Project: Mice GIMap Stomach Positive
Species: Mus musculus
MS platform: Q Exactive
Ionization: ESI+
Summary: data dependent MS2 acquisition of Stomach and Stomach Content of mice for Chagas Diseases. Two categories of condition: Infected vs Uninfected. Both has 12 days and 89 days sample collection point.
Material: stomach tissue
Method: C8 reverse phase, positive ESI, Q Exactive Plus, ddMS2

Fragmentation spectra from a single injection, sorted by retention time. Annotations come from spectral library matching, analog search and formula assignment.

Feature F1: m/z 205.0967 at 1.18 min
  188.0702: 100 [C11H10NO2+ loss of NH3]
  170.0597: 7 [C11H8NO+ loss of H2O + NH3]
  159.0913: 10 [C10H11N2+ loss of CH2O2]
  146.0597: 86 [C9H8NO+ loss of C2H5NO]
  144.0805: 17 [C10H10N+ loss of CH3NO2]
  143.0726: 4
  142.0648: 3 [C10H8N+ loss of CH5NO2]
  132.0805: 10 [C9H10N+ loss of C2H3NO2]
  118.0648: 31 [C8H8N+ loss of C3H5NO2]
Which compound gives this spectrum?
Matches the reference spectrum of Tryptophan. Formula C11H12N2O2, ion [M+H]+, structure NC(Cc1c[nH]c2ccccc12)C(=O)O. Ambiguous: O=C(O)CNCc1c[nH]c2ccccc12 fits too. Compound class: Indoles and derivatives.

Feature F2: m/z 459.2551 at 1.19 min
  328.1608: 23 [C13H22N5O5+]
  299.1704: 30 [C13H23N4O4+]
  260.1599: 69 [C11H22N3O4+]
  243.1335: 41 [C11H19N2O4+]
  242.1493: 64 [C11H20N3O3+]
  200.1024: 40 [C8H14N3O3+]
  197.1281: 21 [C10H17N2O2+]
  186.0868: 47 [C7H12N3O3+]
  183.0762: 22 [C8H11N2O3+]
  166.0493: 23 [C8H8NO3+]
  141.0656: 19 [C6H9N2O2+]
  132.1016: 22 [C6H14NO2+]
  129.1020: 16 [C6H13N2O+]
  129.0655: 24 [C5H9N2O2+]
  101.0707: 47 [C4H9N2O+]
  89.0707: 57 [C3H9N2O+]
  86.0962: 95 [C5H12N+]
  84.0806: 35 [C5H10N+]
  84.0442: 100 [C4H6NO+]
  83.0602: 33 [C4H7N2+]
  72.0807: 28 [C4H10N+]
  70.0650: 33 [C4H8N+]
Annotation?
Ion C19H35N6O7+, likely [M+H]+ of C19H34N6O7; structure open. (p = 0.91)

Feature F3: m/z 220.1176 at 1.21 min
  220.1174: 59 [C9H18NO5+ (precursor)]
  202.1073: 40 [C9H16NO4+ loss of H2O]
  192.0645: 8
  184.0966: 21 [C9H14NO3+ loss of 2 H2O]
  146.0599: 10
  124.0755: 22 [C7H10NO+ loss of C2H8O4]
  120.0809: 7
  116.0340: 15 [C4H6NO3+]
  103.0752: 8 [C5H11O2+]
  98.0234: 12 [C4H4NO2+]
  95.0489: 11 [C6H7O+]
  90.0548: 100 [C3H8NO2+]
  86.0963: 21 [C5H12N+]
  85.0647: 12 [C5H9O+]
  84.0806: 15
  84.0441: 13
  81.0333: 8
  72.0443: 12 [C3H6NO+]
  70.0650: 7
  70.0287: 9 [C3H4NO+]
  69.0698: 7 [C5H9+]
  67.0543: 8 [C5H7+]
Annotation?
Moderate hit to pantothenic acid, CC(C)(CO)C(O)C(=O)NCCC(=O)O; C9H17NO5 as [M+H]+. The formula is firmer than the structure. Class: Organic oxygen compounds / Organooxygen compounds.

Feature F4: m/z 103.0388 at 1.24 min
  103.0388: 100 [C4H7O3+ (precursor)]
  86.0317: 4
  85.0282: 98 [C4H5O2+ loss of H2O]
  57.0337: 37 [C3H5O+ loss of CH2O2]
Which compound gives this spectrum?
Tentative composition C4H7O3+. (p = 0.58)

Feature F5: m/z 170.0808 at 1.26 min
  170.0809: 100 [C8H12NO3+ (precursor)]
  162.0546: 14
  152.0702: 73 [C8H10NO2+ loss of H2O]
  149.0117: 8
  142.0859: 10 [C7H12NO2+ loss of CO]
  142.0653: 8
  134.0597: 30 [C8H8NO+ loss of 2 H2O]
  128.9504: 17
  128.0703: 7 [C6H10NO2+ loss of C2H2O]
  124.0754: 24 [C7H10NO+ loss of CH2O2]
  122.0597: 9 [C7H8NO+ loss of CH4O2]
  115.0538: 10
  110.0598: 20 [C6H8NO+ loss of C2H4O2]
  108.0442: 8 [C6H6NO+ loss of C2H6O2]
  107.9596: 14
  106.0649: 6 [C7H8N+ loss of CH2O2 + H2O]
  96.0805: 8 [C6H10N+ loss of C2H2O3]
  96.0441: 6 [C5H6NO+ loss of C3H6O2]
  93.0571: 32 [C6H7N+•]
  92.0492: 24 [C6H6N+ loss of C2H6O3]
  82.0649: 6 [C5H8N+ loss of C3H4O3]
  56.9649: 11
Best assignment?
Ion formula C8H12NO3+; adduct and structure open. (p = 0.93)

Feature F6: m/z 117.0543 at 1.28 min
  117.0544: 14 [C5H9O3+ (precursor)]
  99.0439: 17 [C5H7O2+ loss of H2O]
  81.0333: 6 [C5H5O+ loss of 2 H2O]
  73.0283: 7 [C3H5O2+ loss of C2H4O]
  71.0684: 4
  71.0491: 27 [C4H7O+ loss of CH2O2]
  69.0335: 100 [C4H5O+ loss of CH4O2]
  57.0337: 5 [C3H5O+ loss of C2H4O2]
  53.0388: 5 [C4H5+ loss of CH2O2 + H2O]
What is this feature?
Ion C5H9O3+, likely [M+H]+ of C5H8O3; structure open. (p = 0.89).
Possible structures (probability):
  3,7-dioxabicyclo[4.1.0]heptan-5-ol, OC1COCC2OC12 as [M+H]+: 5%
  2,5-Anhydro-xylitol, OCC1OCC(O)C1O as [M+H-H2O]+: 4%
  2-(hydroxymethyl)-2,3-dihydrofuran-3-ol, OCC1OC=CC1O as [M+H]+: 4%
  2,6-dioxabicyclo[3.2.0]heptan-4-ol, OC1COC2COC12 as [M+H]+: 3%
  something else: 84%

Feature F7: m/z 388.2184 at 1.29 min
  388.2231: 21
  370.2076: 17 [C16H28N5O5+ loss of H2O]
  299.1707: 12 [C13H23N4O4+ loss of C3H7NO2]
  240.0973: 16 [C10H14N3O4+]
  228.1340: 27 [C10H18N3O3+]
  200.1390: 41 [C9H18N3O2+]
  161.0917: 22 [C6H13N2O3+]
  155.1175: 11 [C8H15N2O+]
  144.0654: 17 [C6H10NO3+]
  141.1019: 18 [C7H13N2O+]
  132.1018: 11 [C6H14NO2+]
  129.1021: 11 [C6H13N2O+]
  129.0657: 16 [C5H9N2O2+]
  120.0805: 27 [C8H10N+]
  101.0707: 11 [C4H9N2O+]
  87.0552: 13 [C3H7N2O+]
  86.0963: 100 [C5H12N+]
  84.0807: 18 [C5H10N+]
  84.0443: 55 [C4H6NO+]
  83.0603: 17 [C4H7N2+]
  72.0807: 17 [C4H10N+]
  70.0651: 43 [C4H8N+]
Best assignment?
Ion C16H30N5O6+, likely [M+H]+ of C16H29N5O6; structure open. (p = 0.99)

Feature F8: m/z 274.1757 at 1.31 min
  274.1757: 11 [C12H24N3O4+ (precursor)]
  203.1387: 18 [C9H19N2O3+ loss of C3H5NO]
  185.1279: 4
  161.0917: 30 [C6H13N2O3+]
  157.1334: 11 [C8H17N2O+]
  144.1011: 3
  144.0653: 25 [C6H10NO3+]
  143.0813: 54 [C6H11N2O2+]
  132.1017: 40 [C6H14NO2+]
  130.0649: 3
  129.1020: 11 [C6H13N2O+]
  120.0806: 6 [C8H10N+]
  116.0704: 3
  115.0864: 69 [C5H11N2O+]
  114.0659: 4 [C4H8N3O+]
  86.0963: 100 [C5H12N+]
  84.0806: 13 [C5H10N+]
  84.0443: 21 [C4H6NO+]
  72.0807: 19 [C4H10N+]
  70.0651: 10 [C4H8N+]
  69.0699: 4
What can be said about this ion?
Ion C12H24N3O4+, likely [M+H]+ of C12H23N3O4; structure open. (p = 0.95).
Possible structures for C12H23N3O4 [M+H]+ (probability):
  Ala-Ala-Leu, CC(C)CC(NC(=O)C(C)NC(=O)C(C)N)C(=O)O: 19%
  Ala-Ala-Ile, CCC(C)C(NC(=O)C(C)NC(=O)C(C)N)C(=O)O: 14%
  something else: 67%

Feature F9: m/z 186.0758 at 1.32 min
  186.0759: 72 [C8H12NO4+ (precursor)]
  168.0649: 18 [C8H10NO3+ loss of H2O]
  144.0653: 15 [C6H10NO3+ loss of C2H2O]
  140.1432: 8
  140.1067: 9
  140.0704: 23 [C7H10NO2+ loss of CH2O2]
  138.0546: 14 [C7H8NO2+ loss of CH4O2]
  127.0388: 10 [C6H7O3+ loss of C2H5NO]
  126.0547: 91 [C6H8NO2+ loss of C2H4O2]
  122.0599: 12 [C7H8NO+ loss of CH2O2 + H2O]
  115.9538: 9
  114.0548: 100 [C5H8NO2+ loss of C3H4O2]
  112.0755: 11 [C6H10NO+ loss of C2H2O3]
  98.0599: 14 [C5H8NO+ loss of C3H4O3]
  97.0283: 12 [C5H5O2+ loss of C3H7NO2]
  96.0441: 9 [C5H6NO+ loss of C3H6O3]
  86.0962: 11 [C5H12N+ loss of C3O4]
  85.0283: 100 [C4H5O2+]
  84.0807: 13 [C5H10N+]
  84.0443: 47 [C4H6NO+]
  70.0651: 17 [C4H8N+]
  60.0445: 11 [C2H6NO+]
Identity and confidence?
Ion formula C8H12NO4+; adduct and structure open. (p = 1.00)

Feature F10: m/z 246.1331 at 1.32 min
  246.1331: 100 [C11H20NO5+ (precursor)]
  228.1225: 34 [C11H18NO4+ loss of H2O]
  187.0955: 4 [C9H15O4+ loss of C2H5NO]
  168.1016: 2 [C9H14NO2+ loss of C2H6O3]
  156.1015: 13 [C8H14NO2+ loss of C3H6O3]
  144.1017: 2
  129.1018: 2
  126.0910: 4 [C7H12NO+]
  121.0644: 2 [C8H9O+]
  120.0805: 10 [C8H10N+]
  114.0911: 2 [C6H12NO+]
  96.0805: 5 [C6H10N+]
  86.0962: 10 [C5H12N+]
  85.0646: 4 [C5H9O+]
  85.0282: 52 [C4H5O2+]
  84.0806: 42 [C5H10N+]
  84.0443: 2 [C4H6NO+]
  72.0807: 6 [C4H10N+]
  70.0651: 9 [C4H8N+]
  60.0809: 3 [C3H10N+]
  57.0700: 3 [C4H9+]
  56.0496: 3 [C3H6N+]
What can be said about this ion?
[M+H]+ of CAR 4:1;O, C11H19NO5 (rule-based lipid annotation).

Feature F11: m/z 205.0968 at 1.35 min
  188.0703: 100 [C11H10NO2+ loss of NH3]
  170.0596: 7 [C11H8NO+ loss of H2O + NH3]
  159.0913: 10 [C10H11N2+ tryptophan immonium]
  146.0597: 91 [C9H8NO+ loss of C2H5NO]
  144.0805: 17 [C10H10N+ loss of CH3NO2]
  143.0726: 5
  142.0648: 4 [C10H8N+ loss of CH5NO2]
  132.0806: 9 [C9H10N+ loss of C2H3NO2]
  118.0648: 34 [C8H8N+ loss of C3H5NO2]
Identity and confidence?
Tryptophan, C11H12N2O2, [M+H]+, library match (level 2). SMILES c1[nH]c2ccccc2c1CC(N)C(=O)O. (Organoheterocyclic compounds / Indoles and derivatives)

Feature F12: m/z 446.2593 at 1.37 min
  446.2619: 4 [C19H36N5O7+ (precursor)]
  428.2517: 4
  315.1653: 4
  228.1339: 36 [C10H18N3O3+]
  219.1339: 4
  211.1072: 11 [C10H15N2O3+]
  201.1231: 5 [C9H17N2O3+]
  194.0809: 5 [C10H12NO3+]
  173.1286: 4 [C8H17N2O2+]
  147.0762: 3
  132.1017: 7 [C6H14NO2+]
  117.1020: 20 [C5H13N2O+]
  101.0709: 5 [C4H9N2O+]
  86.0963: 22 [C5H12N+]
  84.0806: 4
  84.0442: 15 [C4H6NO+]
  83.0602: 5 [C4H7N2+]
  72.0807: 100 [C4H10N+]
  70.0651: 5 [C4H8N+]
  60.0445: 4 [C2H6NO+]
  55.0545: 7 [C4H7+]
What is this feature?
Ion C19H36N5O7+, likely [M+H]+ of C19H35N5O7; structure open. (p = 0.99).
Possible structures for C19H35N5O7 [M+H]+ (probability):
  CC(C)CC(NC(=O)C(CO)NC(=O)C(CCC(N)=O)NC(=O)C(N)C(C)C)C(=O)O (in silico): 10%
  CCC(C)C(NC(=O)C(CO)NC(=O)C(CCC(N)=O)NC(=O)C(N)C(C)C)C(=O)O (in silico): 5%
  something else: 85%

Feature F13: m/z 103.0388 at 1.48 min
  103.0388: 98 [C4H7O3+ (precursor)]
  86.0317: 3
  85.0283: 100 [C4H5O2+ loss of H2O]
  57.0337: 38 [C3H5O+ loss of CH2O2]
Which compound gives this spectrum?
Tentative composition C4H7O3+. (p = 0.58)

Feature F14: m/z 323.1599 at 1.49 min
  323.1609: 17 [C16H23N2O5+ (precursor)]
  305.1492: 22 [C16H21N2O4+ loss of H2O]
  288.1224: 7 [C16H18NO4+ loss of H2O + NH3]
  276.1224: 8 [C15H18NO4+ loss of CH5NO]
  185.1070: 13 [C12H13N2+]
  174.0760: 4
  156.0803: 5 [C11H10N+]
  144.0805: 100 [C10H10N+]
  129.1018: 4
  120.0805: 4
  110.0712: 5
  86.0962: 17 [C5H12N+]
  84.0806: 10 [C5H10N+]
  84.0442: 15 [C4H6NO+]
  72.0807: 13 [C4H10N+]
  70.0651: 13 [C4H8N+]
Identity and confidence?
Ion C16H23N2O5+, likely [M+H]+ of C16H22N2O5; structure open. (p = 0.92).
Possible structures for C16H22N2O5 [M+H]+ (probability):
  OCC1OC(O)C(NCCc2c[nH]c3ccccc23)C(O)C1O (in silico): 7%
  NCCc1cn(C2OC(CO)C(O)C(O)C2O)c2ccccc12: 6%
  OCC1OC(NCCc2c[nH]c3ccccc23)C(O)C(O)C1O (in silico): 3%
  something else: 84%

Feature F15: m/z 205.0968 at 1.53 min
  188.0701: 100 [C11H10NO2+ loss of NH3]
  170.0595: 7 [C11H8NO+ loss of H2O + NH3]
  159.0913: 10 [C10H11N2+ tryptophan immonium]
  146.0596: 87 [C9H8NO+ loss of C2H5NO]
  144.0804: 18 [C10H10N+ loss of CH3NO2]
  143.0726: 5
  142.0648: 3 [C10H8N+ loss of CH5NO2]
  132.0804: 9 [C9H10N+ loss of C2H3NO2]
  118.0648: 33 [C8H8N+ loss of C3H5NO2]
Which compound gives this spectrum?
Tryptophan, C11H12N2O2, [M+H]+, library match (level 2). SMILES NC(Cc1c[nH]c2ccccc12)C(=O)O. Class: Organoheterocyclic compounds > Indoles and derivatives.

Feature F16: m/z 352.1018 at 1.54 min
  208.0601: 12 [C10H10NO4+]
  190.0495: 14 [C10H8NO3+]
  162.0546: 100 [C9H8NO2+]
  127.0387: 9 [C6H7O3+]
  120.0806: 6 [C8H10N+]
  109.0282: 6 [C6H5O2+]
  86.0962: 4 [C5H12N+]
  85.0283: 3
  81.0334: 7 [C5H5O+]
  72.0807: 8 [C4H10N+]
  69.0334: 3
Annotation?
Ion formula C16H18NO8+; adduct and structure open. (p = 0.99)

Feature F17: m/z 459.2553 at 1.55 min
  459.2559: 12 [C19H35N6O7+ (precursor)]
  441.2454: 19 [C19H33N6O6+ loss of H2O]
  299.1710: 31 [C13H23N4O4+]
  260.1600: 28 [C11H22N3O4+]
  243.1337: 13 [C11H19N2O4+]
  242.1496: 28 [C11H20N3O3+]
  240.0981: 12 [C10H14N3O4+]
  200.1024: 20 [C8H14N3O3+]
  186.0871: 50 [C7H12N3O3+]
  169.0604: 22 [C7H9N2O3+]
  162.0543: 17 [C9H8NO2+]
  141.0656: 25 [C6H9N2O2+]
  132.1017: 14 [C6H14NO2+]
  129.0656: 24 [C5H9N2O2+]
  101.0708: 25 [C4H9N2O+]
  89.0708: 29 [C3H9N2O+]
  86.0962: 100 [C5H12N+]
  84.0806: 14 [C5H10N+]
  84.0442: 71 [C4H6NO+]
  83.0603: 27 [C4H7N2+]
  72.0807: 24 [C4H10N+]
  70.0651: 39 [C4H8N+]
Identity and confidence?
Ion C19H35N6O7+, likely [M+H]+ of C19H34N6O7; structure open. (p = 0.91)

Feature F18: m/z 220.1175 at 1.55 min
  220.1170: 47 [C9H18NO5+ (precursor)]
  202.1078: 35 [C9H16NO4+ loss of H2O]
  196.9332: 10
  192.0649: 19
  184.0968: 26 [C9H14NO3+ loss of 2 H2O]
  174.0912: 14
  146.0597: 15
  124.0756: 22 [C7H10NO+ loss of C2H8O4]
  116.0341: 14 [C4H6NO3+]
  110.0710: 9
  98.0235: 11 [C4H4NO2+]
  95.0489: 10 [C6H7O+]
  90.0548: 100 [C3H8NO2+]
  86.0963: 26 [C5H12N+]
  85.0645: 13 [C5H9O+]
  84.0806: 23
  84.0443: 20
  81.0333: 11
  72.0807: 17
  72.0443: 12 [C3H6NO+]
  70.0650: 15
  67.0542: 11 [C5H7+]
Identity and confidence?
[M+H]+ of C9H17NO5. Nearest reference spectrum pantothenic acid, CC(C)(CO)C(O)C(=O)NCCC(=O)O; the fit is partial, so an isomer is as likely. Belongs to Organooxygen compounds.

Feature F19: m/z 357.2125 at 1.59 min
  357.2109: 9 [C16H29N4O5+ (precursor)]
  339.2023: 22 [C16H27N4O4+ loss of H2O]
  258.1443: 8 [C11H20N3O4+ loss of C5H9NO]
  242.1496: 21 [C11H20N3O3+]
  209.0915: 12 [C10H13N2O3+]
  208.1091: 7
  197.1283: 6 [C10H17N2O2+]
  187.1076: 8 [C8H15N2O3+]
  181.0968: 11 [C9H13N2O2+]
  180.1129: 9 [C9H14N3O+]
  161.0918: 5 [C6H13N2O3+]
  144.0653: 5 [C6H10NO3+]
  132.1018: 18 [C6H14NO2+]
  131.1178: 8 [C6H15N2O+]
  116.0704: 17 [C5H10NO2+]
  86.0963: 73 [C5H12N+]
  84.0807: 9 [C5H10N+]
  84.0443: 26 [C4H6NO+]
  83.0602: 20 [C4H7N2+]
  72.0808: 9 [C4H10N+]
  70.0651: 100 [C4H8N+]
  69.0699: 5 [C5H9+]
What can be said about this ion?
Ion C16H29N4O5+, likely [M+H]+ of C16H28N4O5; structure open. (p = 0.98).
Possible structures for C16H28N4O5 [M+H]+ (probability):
  Gln-Pro-Ile, CCC(C)C(NC(=O)C1CCCN1C(=O)C(N)CCC(N)=O)C(=O)O: 11%
  Gln-Ile-Pro, CCC(C)C(NC(=O)C(N)CCC(N)=O)C(=O)N1CCCC1C(=O)O: 6%
  something else: 83%

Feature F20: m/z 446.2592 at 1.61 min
  446.2613: 5 [C19H36N5O7+ (precursor)]
  428.2507: 4 [C19H34N5O6+ loss of H2O]
  315.1670: 4
  246.1452: 3
  228.1339: 33 [C10H18N3O3+]
  219.1338: 4 [C9H19N2O4+]
  211.1075: 11 [C10H15N2O3+]
  201.1231: 5 [C9H17N2O3+]
  194.0811: 4 [C10H12NO3+]
  173.1279: 6 [C8H17N2O2+]
  152.0703: 4
  132.1017: 6 [C6H14NO2+]
  117.1019: 18 [C5H13N2O+]
  101.0708: 6 [C4H9N2O+]
  86.0963: 25 [C5H12N+]
  84.0807: 5 [C5H10N+]
  84.0443: 17 [C4H6NO+]
  83.0602: 3
  72.0807: 100 [C4H10N+]
  70.0651: 8 [C4H8N+]
  60.0445: 4 [C2H6NO+]
  55.0545: 8 [C4H7+]
Identity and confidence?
Ion C19H36N5O7+, likely [M+H]+ of C19H35N5O7; structure open. (p = 0.99).
Possible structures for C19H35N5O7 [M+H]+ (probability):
  CC(C)CC(NC(=O)C(CO)NC(=O)C(CCC(N)=O)NC(=O)C(N)C(C)C)C(=O)O (in silico): 10%
  CCC(C)C(NC(=O)C(CO)NC(=O)C(CCC(N)=O)NC(=O)C(N)C(C)C)C(=O)O (in silico): 5%
  something else: 85%

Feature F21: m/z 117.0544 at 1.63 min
  117.0545: 12 [C5H9O3+ (precursor)]
  99.0438: 16 [C5H7O2+ loss of H2O]
  81.0333: 5 [C5H5O+ loss of 2 H2O]
  73.0283: 8 [C3H5O2+ loss of C2H4O]
  71.0491: 26 [C4H7O+ loss of CH2O2]
  69.0335: 100 [C4H5O+ loss of CH4O2]
  57.0337: 5 [C3H5O+ loss of C2H4O2]
  53.0389: 5 [C4H5+ loss of CH2O2 + H2O]
What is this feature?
Ion C5H9O3+, likely [M+H]+ of C5H8O3; structure open. (p = 0.89).
Possible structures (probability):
  3,7-dioxabicyclo[4.1.0]heptan-5-ol, OC1COCC2OC12 as [M+H]+: 5%
  2,5-Anhydro-xylitol, OCC1OCC(O)C1O as [M+H-H2O]+: 4%
  2-(hydroxymethyl)-2,3-dihydrofuran-3-ol, OCC1OC=CC1O as [M+H]+: 4%
  2,6-dioxabicyclo[3.2.0]heptan-4-ol, OC1COC2COC12 as [M+H]+: 3%
  something else: 84%

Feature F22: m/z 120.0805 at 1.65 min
  120.0805: 100 [C8H10N+ (precursor)]
  103.0540: 39 [C8H7+ loss of NH3]
  102.0547: 5
  93.0697: 9 [C7H9+ loss of HCN]
  92.0493: 2 [C6H6N+ loss of C2H4]
  91.0540: 4 [C7H7+ loss of CH3N]
  74.0599: 14
  60.0445: 9
  56.0497: 8 [C3H6N+ loss of C5H4]
Best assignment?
Ion formula C8H10N+; adduct and structure open. Possibly formed in the source. (p = 1.00)

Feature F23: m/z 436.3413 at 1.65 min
  344.0231: 7
  338.0539: 16
  282.0279: 10
  264.0179: 16
  229.1537: 9
  229.0181: 8
  167.0340: 10 [C8H7O4+]
  149.0231: 100 [C8H5O3+]
  136.0764: 3
  129.1018: 12
  120.0807: 17
  116.0705: 11
  110.0710: 15
  101.0708: 3
  86.0963: 26
  84.0808: 19
  84.0443: 9
  72.0807: 17
  71.0855: 15 [C5H11+]
  70.0651: 28
  57.0700: 11 [C4H9+]
  56.0496: 5
What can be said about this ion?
Ion formula C26H46NO4+; adduct and structure open. Class: Benzene and substituted derivatives. (p = 0.99)

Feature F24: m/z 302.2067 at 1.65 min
  227.1750: 11 [C12H23N2O2+ loss of C2H5NO2]
  213.1592: 4
  199.1801: 23 [C11H23N2O+]
  189.1230: 7 [C8H17N2O3+]
  185.1645: 5 [C10H21N2O+]
  86.0962: 100 [C5H12N+]
  84.0807: 5 [C5H10N+]
  72.0807: 11 [C4H10N+]
  70.0651: 12 [C4H8N+]
  69.0699: 6 [C5H9+]
Best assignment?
Ion C14H28N3O4+, likely [M+H]+ of C14H27N3O4; structure open. (p = 0.96)

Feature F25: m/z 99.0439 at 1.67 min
  99.0439: 27 [C5H7O2+ (precursor)]
  81.0334: 5 [C5H5O+ loss of H2O]
  71.0490: 11 [C4H7O+ loss of CO]
  69.0335: 100 [C4H5O+ loss of CH2O]
  53.0389: 7 [C4H5+ loss of CH2O2]
Which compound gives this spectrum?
Ion formula C5H7O2+; adduct and structure open. (p = 0.99)
